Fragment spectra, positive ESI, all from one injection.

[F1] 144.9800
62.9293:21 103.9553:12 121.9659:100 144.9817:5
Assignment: No annotation. RT = 11.0 min

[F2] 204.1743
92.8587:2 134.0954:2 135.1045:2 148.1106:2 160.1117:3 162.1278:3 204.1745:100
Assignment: Ion formula C14H22N+; adduct and structure open. RT = 10.7 min.
Peaks:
  m/z 134.0954 C9H12N+ (loss of C5H10)
  m/z 135.1045 C9H13N+•
  m/z 160.1117 C11H14N+ (loss of C3H8)
  m/z 162.1278 C11H16N+ (loss of C3H6)
  m/z 204.1745 precursor

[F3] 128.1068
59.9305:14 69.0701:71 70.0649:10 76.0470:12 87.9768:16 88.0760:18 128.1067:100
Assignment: Ion formula C7H14NO+; adduct and structure open. RT = 10.7 min.
Peaks:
  m/z 69.0701 C5H9+ (loss of C2H5NO)
  m/z 70.0649 C4H8N+ (loss of C3H6O)
  m/z 88.0760 C4H10NO+ (loss of C3H4)
  m/z 128.1067 precursor

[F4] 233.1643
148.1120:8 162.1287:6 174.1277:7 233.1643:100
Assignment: Ion formula C14H21N2O+; adduct and structure open. RT = 10.3 min.
Peaks:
  m/z 148.1120 C10H14N+ (loss of C4H7NO)
  m/z 174.1277 C12H16N+ (loss of C2H5NO)
  m/z 233.1643 precursor

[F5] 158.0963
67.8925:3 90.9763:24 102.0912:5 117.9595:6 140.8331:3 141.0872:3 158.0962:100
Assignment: Not annotated. RT = 11.0 min

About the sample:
Source: Rattus
Acquired on: Q Exactive
Preparation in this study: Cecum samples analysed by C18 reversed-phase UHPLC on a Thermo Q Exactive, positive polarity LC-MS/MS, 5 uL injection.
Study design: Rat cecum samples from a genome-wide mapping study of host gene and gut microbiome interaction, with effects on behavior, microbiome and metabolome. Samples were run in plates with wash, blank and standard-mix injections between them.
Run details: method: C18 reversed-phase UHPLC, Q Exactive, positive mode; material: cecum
Data set: SEED - Rat Cecum
Keywords: SEED, CMI, rat, cecum
MassIVE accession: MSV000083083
